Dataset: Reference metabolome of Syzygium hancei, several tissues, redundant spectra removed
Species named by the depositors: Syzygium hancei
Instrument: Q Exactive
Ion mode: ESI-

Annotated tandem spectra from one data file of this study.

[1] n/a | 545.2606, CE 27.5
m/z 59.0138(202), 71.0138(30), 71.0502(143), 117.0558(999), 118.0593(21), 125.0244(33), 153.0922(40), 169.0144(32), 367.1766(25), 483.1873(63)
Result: Ion formula probably C26H41O12-. (p = 0.64).
Fragment ions: 59.0138: C2H3O2-; 71.0502: C4H7O-; 117.0558: C5H9O3-; 153.0922: C9H13O2-; 483.1873: C23H31O11- (loss of C3H10O)

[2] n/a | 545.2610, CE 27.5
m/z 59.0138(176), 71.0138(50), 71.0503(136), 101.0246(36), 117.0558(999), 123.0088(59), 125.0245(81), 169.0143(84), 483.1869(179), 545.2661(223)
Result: Ion formula probably C26H41O12-. (p = 0.64).
Fragment ions: 59.0138: C2H3O2-; 71.0138: C3H3O2-; 71.0503: C4H7O-; 117.0558: C5H9O3-; 125.0245: C6H5O3-; 169.0143: C7H5O5-; 483.1869: C23H31O11- (loss of C3H10O); 545.2661: C26H41O12- precursor

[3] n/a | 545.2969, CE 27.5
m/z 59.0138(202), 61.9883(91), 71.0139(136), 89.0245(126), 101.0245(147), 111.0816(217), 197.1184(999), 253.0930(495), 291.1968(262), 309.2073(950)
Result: Ion formula C27H45O11-; adduct and structure open. (p = 0.96).
Fragment ions: 59.0138: C2H3O2-; 71.0139: C3H3O2-; 89.0245: C3H5O3-; 101.0245: C4H5O3-; 111.0816: C7H11O-; 197.1184: C11H17O3-; 253.0930: C9H17O8-; 291.1968: C18H27O3-; 309.2073: C18H29O4-

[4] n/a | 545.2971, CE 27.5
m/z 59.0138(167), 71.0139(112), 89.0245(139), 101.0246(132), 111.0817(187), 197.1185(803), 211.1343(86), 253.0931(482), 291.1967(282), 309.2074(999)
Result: Ion formula C27H45O11-; adduct and structure open. (p = 0.96).
Fragment ions: 59.0138: C2H3O2-; 71.0139: C3H3O2-; 89.0245: C3H5O3-; 101.0246: C4H5O3-; 111.0817: C7H11O-; 197.1185: C11H17O3-; 211.1343: C12H19O3-; 253.0931: C9H17O8-; 291.1967: C18H27O3-; 309.2074: C18H29O4-

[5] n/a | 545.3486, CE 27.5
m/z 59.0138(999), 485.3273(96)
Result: Ion C32H49O7-, likely [M-H]- of C32H50O7; structure open. (p = 0.91).
Fragment ions: 59.0138: C2H3O2-; 485.3273: C30H45O5- (loss of C2H4O2)
Chance of each structure for C32H50O7 [M-H]-: Byssochlamysol, CC(=O)OC1CCC2(C)C(C1)C(=O)C(O)C1C3CC(OC(C)=O)C(C(C)C=CC(C)C(C)C)C3(C)CC(O)C12: 8%; CC(=O)OC1CC2C(C)(C(=O)O)C(O)CCC23CC32CCC3(C)C(C(C)CC=CC(C)(C)OO)CCC3(C)C12: 5%; CC(=O)OC(CC=C(C)C(=O)O)C(C)C1CCC2(C)C3=C(CCC12C)C(C)(CCC(=O)O)C(C(C)(C)O)CC3 (in silico): 4%; other: 83%

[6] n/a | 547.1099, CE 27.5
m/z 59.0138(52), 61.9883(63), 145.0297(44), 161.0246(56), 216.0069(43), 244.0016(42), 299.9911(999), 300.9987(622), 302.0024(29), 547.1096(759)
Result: Ion C25H23O14-, likely [M-H]- of C25H24O14; structure open. (p = 0.99).
Fragment ions: 59.0138: C2H3O2-; 145.0297: C9H5O2-; 161.0246: C9H5O3-; 547.1096: C25H23O14- precursor

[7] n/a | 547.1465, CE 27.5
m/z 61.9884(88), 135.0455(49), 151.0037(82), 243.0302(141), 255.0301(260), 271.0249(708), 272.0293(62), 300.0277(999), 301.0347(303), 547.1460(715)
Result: Ion C26H27O13-, likely [M-H]- of C26H28O13; structure open. (p = 0.98).
Fragment ions: 135.0455: C8H7O2-; 243.0302: C13H7O5-; 300.0277: C15H8O7-•; 547.1460: C26H27O13- precursor

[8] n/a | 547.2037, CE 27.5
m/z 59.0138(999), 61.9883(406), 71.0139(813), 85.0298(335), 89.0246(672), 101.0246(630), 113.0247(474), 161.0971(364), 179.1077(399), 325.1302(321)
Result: Ion formula C24H35O14-; adduct and structure open. (p = 0.99).
Fragment ions: 59.0138: C2H3O2-; 71.0139: C3H3O2-; 85.0298: C4H5O2-; 89.0246: C3H5O3-; 101.0246: C4H5O3-; 113.0247: C5H5O3-; 161.0971: C11H13O-; 179.1077: C11H15O2-; 325.1302: C16H21O7-

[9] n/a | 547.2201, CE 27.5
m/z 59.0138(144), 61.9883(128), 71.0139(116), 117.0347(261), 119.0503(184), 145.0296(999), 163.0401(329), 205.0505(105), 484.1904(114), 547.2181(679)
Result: Ion formula C28H35O11-; adduct and structure open. (p = 0.97).
Fragment ions: 59.0138: C2H3O2-; 71.0139: C3H3O2-; 117.0347: C8H5O-; 119.0503: C8H7O-; 145.0296: C9H5O2-; 163.0401: C9H7O3-; 205.0505: C11H9O4-; 547.2181: C28H35O11- precursor

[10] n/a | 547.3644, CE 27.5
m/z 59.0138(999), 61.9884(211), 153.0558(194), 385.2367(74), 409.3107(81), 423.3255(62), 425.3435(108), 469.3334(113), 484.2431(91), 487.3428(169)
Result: Ion formula C32H51O7-; adduct and structure open. (p = 1.00).
Fragment ions: 59.0138: C2H3O2-; 153.0558: C8H9O3-; 409.3107: C28H41O2- (loss of C4H10O5); 425.3435: C29H45O2- (loss of C3H6O5); 469.3334: C30H45O4- (loss of C2H6O3); 487.3428: C30H47O5- (loss of C2H4O2)

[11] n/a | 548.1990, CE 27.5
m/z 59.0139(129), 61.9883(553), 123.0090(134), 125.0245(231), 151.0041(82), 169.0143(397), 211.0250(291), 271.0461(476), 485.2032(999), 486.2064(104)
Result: The ion is best explained as C23H34NO14-.
Fragment ions: 59.0139: C2H3O2-; 125.0245: C6H5O3-; 169.0143: C7H5O5-; 211.0250: C9H7O6-; 271.0461: C11H11O8-

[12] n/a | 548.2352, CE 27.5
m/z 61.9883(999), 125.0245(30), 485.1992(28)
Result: Ion formula probably C24H38NO13-. (p = 0.57)

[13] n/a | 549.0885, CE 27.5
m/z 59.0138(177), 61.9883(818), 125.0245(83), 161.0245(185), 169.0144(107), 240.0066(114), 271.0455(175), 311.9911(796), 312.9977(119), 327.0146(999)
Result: Ion formula C24H21O15-; adduct and structure open. (p = 0.98).
Fragment ions: 59.0138: C2H3O2-; 125.0245: C6H5O3-; 161.0245: C9H5O3-; 169.0144: C7H5O5-; 271.0455: C11H11O8-

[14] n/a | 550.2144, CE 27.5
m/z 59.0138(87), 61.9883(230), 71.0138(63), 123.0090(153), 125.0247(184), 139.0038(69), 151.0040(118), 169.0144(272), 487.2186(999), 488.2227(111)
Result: The ion is best explained as C23H36NO14-.
Fragment ions: 59.0138: C2H3O2-; 71.0138: C3H3O2-; 125.0247: C6H5O3-; 169.0144: C7H5O5-

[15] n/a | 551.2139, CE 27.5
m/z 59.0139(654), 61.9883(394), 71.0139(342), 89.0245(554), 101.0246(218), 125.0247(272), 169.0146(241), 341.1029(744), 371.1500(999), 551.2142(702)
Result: Ion formula C27H35O12-; adduct and structure open. (p = 0.99).
Fragment ions: 59.0139: C2H3O2-; 71.0139: C3H3O2-; 89.0245: C3H5O3-; 101.0246: C4H5O3-; 125.0247: C6H5O3-; 169.0146: C7H5O5-; 341.1029: C19H17O6-; 371.1500: C21H23O6- (loss of C6H12O6); 551.2142: C27H35O12- precursor

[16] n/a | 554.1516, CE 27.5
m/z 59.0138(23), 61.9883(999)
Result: The ion is best explained as C24H28NO14-.

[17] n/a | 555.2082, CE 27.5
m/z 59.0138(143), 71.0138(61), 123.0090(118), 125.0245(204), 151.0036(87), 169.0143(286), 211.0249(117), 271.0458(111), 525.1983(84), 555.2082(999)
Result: Ion formula C26H35O13-; adduct and structure open. (p = 0.99).
Fragment ions: 59.0138: C2H3O2-; 71.0138: C3H3O2-; 125.0245: C6H5O3-; 169.0143: C7H5O5-; 211.0249: C9H7O6-; 271.0458: C11H11O8-; 525.1983: C25H33O12- (loss of CH2O); 555.2082: C26H35O13- precursor

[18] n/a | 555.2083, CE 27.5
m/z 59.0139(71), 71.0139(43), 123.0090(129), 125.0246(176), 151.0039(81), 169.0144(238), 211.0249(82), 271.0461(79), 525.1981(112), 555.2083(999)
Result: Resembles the [M-H]- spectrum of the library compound (CC(C)(O)C=C1C(=O)C(C)(C)C(=O)C(C)(C)C1(O)OC1OC(COC(=O)c2cc(O)c(O)c(O)c2)C(O)C(O)C1O, m/z 583.2032); the precursor differs by -CO. 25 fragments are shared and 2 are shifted. Ion C26H35O13-, neutral C26H36O13. Treat the relationship as a lead only.
Fragment ions: 59.0139: C2H3O2-; 71.0139: C3H3O2-; 125.0246: C6H5O3-; 169.0144: C7H5O5-; 211.0249: C9H7O6-; 271.0461: C11H11O8-; 555.2083: C26H35O13- precursor

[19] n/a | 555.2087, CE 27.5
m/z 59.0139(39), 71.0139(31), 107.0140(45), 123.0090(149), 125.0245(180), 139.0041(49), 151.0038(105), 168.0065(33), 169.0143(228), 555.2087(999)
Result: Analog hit: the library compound | CC1=CC(=O)CC(C)(C)C1CCC(C)OC1OC(COC(=O)c2cc(O)c(O)c(O)c2)C(O)C(O)C1O | [M-H]- | delta +31.9898 | +O2. (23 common, 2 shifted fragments) Likely C26H36O13, observed as [M-H]-. Suggests two more oxygens. The scaffold is a hypothesis.
Fragment ions: 59.0139: C2H3O2-; 71.0139: C3H3O2-; 125.0245: C6H5O3-; 168.0065: C7H4O5-•; 169.0143: C7H5O5-; 555.2087: C26H35O13- precursor

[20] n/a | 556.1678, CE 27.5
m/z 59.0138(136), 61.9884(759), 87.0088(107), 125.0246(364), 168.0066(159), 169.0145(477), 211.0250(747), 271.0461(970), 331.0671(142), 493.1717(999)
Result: The ion is best explained as C24H30NO14-.
Fragment ions: 59.0138: C2H3O2-; 87.0088: C3H3O3-; 125.0246: C6H5O3-; 168.0066: C7H4O5-•; 169.0145: C7H5O5-; 211.0250: C9H7O6-; 271.0461: C11H11O8-; 331.0671: C13H15O10-

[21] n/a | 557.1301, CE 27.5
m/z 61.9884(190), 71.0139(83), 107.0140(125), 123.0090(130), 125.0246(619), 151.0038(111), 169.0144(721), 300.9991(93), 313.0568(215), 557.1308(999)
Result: Ion formula C27H25O13-; adduct and structure open. (p = 1.00).
Fragment ions: 71.0139: C3H3O2-; 125.0246: C6H5O3-; 169.0144: C7H5O5-; 313.0568: C13H13O9-; 557.1308: C27H25O13- precursor

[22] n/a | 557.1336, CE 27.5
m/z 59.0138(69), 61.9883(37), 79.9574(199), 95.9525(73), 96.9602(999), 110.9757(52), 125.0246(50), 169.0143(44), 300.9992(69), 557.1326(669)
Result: Level 4: C24H30O13S | [M-H]-.
Fragment ions: 59.0138: C2H3O2-; 96.9602: HO4S-; 110.9757: CH3O4S-; 125.0246: C6H5O3-; 169.0143: C7H5O5-; 557.1326: C24H29O13S- precursor

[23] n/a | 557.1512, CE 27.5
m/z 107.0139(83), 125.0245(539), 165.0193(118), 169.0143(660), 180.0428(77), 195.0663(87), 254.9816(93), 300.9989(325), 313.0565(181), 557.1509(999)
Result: Ion C24H29O15-, likely [M-H]- of C24H30O15; structure open. (p = 0.97).
Fragment ions: 125.0245: C6H5O3-; 165.0193: C8H5O4-; 169.0143: C7H5O5-; 180.0428: C9H8O4-•; 195.0663: C10H11O4-; 313.0565: C13H13O9-; 557.1509: C24H29O15- precursor

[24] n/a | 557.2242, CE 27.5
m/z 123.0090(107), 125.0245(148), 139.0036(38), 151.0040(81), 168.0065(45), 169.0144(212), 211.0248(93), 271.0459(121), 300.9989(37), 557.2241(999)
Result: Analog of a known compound (CC1=CC(=O)CC(C)(C)C1CCC(C)OC1OC(COC(=O)c2cc(O)c(O)c(O)c2)C(O)C(O)C1O); mass difference +34.0055, +H2O2. (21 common, 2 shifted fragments) Likely C26H38O13, observed as [M-H]-. The formula is firmer than the structure.
Fragment ions: 125.0245: C6H5O3-; 168.0065: C7H4O5-•; 169.0144: C7H5O5-; 211.0248: C9H7O6-; 557.2241: C26H37O13- precursor

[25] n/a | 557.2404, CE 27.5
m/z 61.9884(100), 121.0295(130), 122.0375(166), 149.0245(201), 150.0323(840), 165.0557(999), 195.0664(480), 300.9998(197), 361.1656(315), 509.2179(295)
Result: Ion formula C30H37O10-; adduct and structure open. (p = 0.99).
Fragment ions: 121.0295: C7H5O2-; 122.0375: C7H6O2-•; 149.0245: C8H5O3-; 150.0323: C8H6O3-•; 165.0557: C9H9O3-; 195.0664: C10H11O4-; 361.1656: C20H25O6- (loss of C10H12O4); 509.2179: C29H33O8- (loss of CH4O2)

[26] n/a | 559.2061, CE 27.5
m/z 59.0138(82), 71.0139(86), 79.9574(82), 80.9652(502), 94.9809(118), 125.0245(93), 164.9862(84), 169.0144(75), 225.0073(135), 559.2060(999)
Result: Ion C22H39O14S-, likely [M-H]- of C22H40O14S; structure open. (p = 0.91).
Fragment ions: 59.0138: C2H3O2-; 71.0139: C3H3O2-; 80.9652: HO3S-; 94.9809: CH3O3S-; 125.0245: C6H5O3-; 164.9862: C4H5O5S-; 169.0144: C7H5O5-; 225.0073: C6H9O7S-; 559.2060: C22H39O14S- precursor

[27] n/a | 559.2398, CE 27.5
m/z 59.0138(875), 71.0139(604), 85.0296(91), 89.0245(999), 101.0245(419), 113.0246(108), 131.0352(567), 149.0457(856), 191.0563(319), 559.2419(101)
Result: Ion formula C26H39O13-; adduct and structure open. (p = 0.99).
Fragment ions: 59.0138: C2H3O2-; 71.0139: C3H3O2-; 85.0296: C4H5O2-; 89.0245: C3H5O3-; 101.0245: C4H5O3-; 113.0246: C5H5O3-; 131.0352: C5H7O4-; 149.0457: C5H9O5-; 191.0563: C7H11O6-; 559.2419: C26H39O13- precursor

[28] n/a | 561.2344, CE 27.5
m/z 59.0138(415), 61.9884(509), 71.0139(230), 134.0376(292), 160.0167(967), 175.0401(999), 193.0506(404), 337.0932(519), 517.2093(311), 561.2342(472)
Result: Ion formula probably C29H37O11-. (p = 0.78).
Fragment ions: 59.0138: C2H3O2-; 71.0139: C3H3O2-; 134.0376: C8H6O2-•; 175.0401: C10H7O3-; 193.0506: C10H9O4-; 337.0932: C16H17O8-; 517.2093: C27H33O10- (loss of C2H4O); 561.2342: C29H37O11- precursor

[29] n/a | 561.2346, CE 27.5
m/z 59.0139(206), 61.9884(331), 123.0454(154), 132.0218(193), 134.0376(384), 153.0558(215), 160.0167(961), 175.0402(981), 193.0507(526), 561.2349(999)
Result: Ion formula C29H37O11-; adduct and structure open. (p = 0.99).
Fragment ions: 59.0139: C2H3O2-; 123.0454: C7H7O2-; 134.0376: C8H6O2-•; 153.0558: C8H9O3-; 175.0402: C10H7O3-; 193.0507: C10H9O4-; 561.2349: C29H37O11- precursor

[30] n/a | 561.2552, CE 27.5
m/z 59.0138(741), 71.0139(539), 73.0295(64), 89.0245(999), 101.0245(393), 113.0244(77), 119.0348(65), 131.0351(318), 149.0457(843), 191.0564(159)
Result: Ion formula C26H41O13-; adduct and structure open. (p = 0.99).
Fragment ions: 59.0138: C2H3O2-; 71.0139: C3H3O2-; 73.0295: C3H5O2-; 89.0245: C3H5O3-; 101.0245: C4H5O3-; 113.0244: C5H5O3-; 119.0348: C4H7O4-; 131.0351: C5H7O4-; 149.0457: C5H9O5-; 191.0564: C7H11O6-

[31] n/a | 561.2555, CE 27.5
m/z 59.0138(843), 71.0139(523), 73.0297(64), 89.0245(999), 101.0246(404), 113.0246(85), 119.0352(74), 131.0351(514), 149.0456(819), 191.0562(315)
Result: Ion formula C26H41O13-; adduct and structure open. (p = 0.99).
Fragment ions: 59.0138: C2H3O2-; 71.0139: C3H3O2-; 73.0297: C3H5O2-; 89.0245: C3H5O3-; 101.0246: C4H5O3-; 113.0246: C5H5O3-; 119.0352: C4H7O4-; 131.0351: C5H7O4-; 149.0456: C5H9O5-; 191.0562: C7H11O6-

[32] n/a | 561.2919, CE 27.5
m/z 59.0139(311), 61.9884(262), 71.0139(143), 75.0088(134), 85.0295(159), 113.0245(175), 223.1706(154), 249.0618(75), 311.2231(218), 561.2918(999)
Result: Ion formula C27H45O12-; adduct and structure open. (p = 1.00).
Fragment ions: 59.0139: C2H3O2-; 71.0139: C3H3O2-; 75.0088: C2H3O3-; 85.0295: C4H5O2-; 113.0245: C5H5O3-; 223.1706: C14H23O2-; 249.0618: C9H13O8-; 311.2231: C18H31O4-; 561.2918: C27H45O12- precursor

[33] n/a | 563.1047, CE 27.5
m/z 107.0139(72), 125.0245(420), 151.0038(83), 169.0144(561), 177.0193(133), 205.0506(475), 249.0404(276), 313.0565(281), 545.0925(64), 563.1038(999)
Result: Ion formula C25H23O15-; adduct and structure open. (p = 0.99).
Fragment ions: 125.0245: C6H5O3-; 169.0144: C7H5O5-; 177.0193: C9H5O4-; 205.0506: C11H9O4-; 249.0404: C12H9O6-; 313.0565: C13H13O9-; 563.1038: C25H23O15- precursor

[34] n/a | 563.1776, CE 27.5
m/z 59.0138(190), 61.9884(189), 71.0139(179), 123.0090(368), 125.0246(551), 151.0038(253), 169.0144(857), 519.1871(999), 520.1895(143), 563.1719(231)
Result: Ion formula C27H31O13-; adduct and structure open. (p = 0.98).
Fragment ions: 59.0138: C2H3O2-; 71.0139: C3H3O2-; 125.0246: C6H5O3-; 169.0144: C7H5O5-; 519.1871: C26H31O11- (loss of CO2); 563.1719: C27H31O13- precursor

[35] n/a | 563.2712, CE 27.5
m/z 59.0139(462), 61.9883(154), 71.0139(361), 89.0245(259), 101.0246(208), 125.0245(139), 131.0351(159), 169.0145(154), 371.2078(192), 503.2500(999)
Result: Ion formula C26H43O13-; adduct and structure open. (p = 0.96).
Fragment ions: 59.0139: C2H3O2-; 71.0139: C3H3O2-; 89.0245: C3H5O3-; 101.0246: C4H5O3-; 125.0245: C6H5O3-; 131.0351: C5H7O4-; 169.0145: C7H5O5-; 371.2078: C19H31O7- (loss of C7H12O6); 503.2500: C24H39O11- (loss of C2H4O2)

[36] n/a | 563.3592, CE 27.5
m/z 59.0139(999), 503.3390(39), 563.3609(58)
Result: Ion formula C32H51O8-; adduct and structure open. (p = 0.99).
Fragment ions: 59.0139: C2H3O2-; 563.3609: C32H51O8- precursor

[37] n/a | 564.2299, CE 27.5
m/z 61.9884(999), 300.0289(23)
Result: No confident match or formula.

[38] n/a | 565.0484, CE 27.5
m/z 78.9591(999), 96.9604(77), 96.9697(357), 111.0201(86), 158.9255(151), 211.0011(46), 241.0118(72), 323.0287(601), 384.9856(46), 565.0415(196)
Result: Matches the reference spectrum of Uridine diphosphate glucose. Formula C15H24N2O17P2, ion [M-H]-, structure O=c1ccn(C2OC(COP(=O)(O)OP(=O)(O)OC3OC(CO)C(O)C(O)C3O)C(O)C2O)c(=O)[nH]1. Regioisomers cannot be ruled out by MS2. Belongs to Nucleosides, nucleotides, and analogues / Pyrimidine nucleotides.
Fragment ions: 78.9591: O3P-; 96.9697: H2O4P-; 111.0201: C4H3N2O2-; 211.0011: C5H8O7P-; 241.0118: C6H10O8P-; 323.0287: C9H12N2O9P-; 384.9856: C9H11N2O11P2- (loss of C6H12O6)
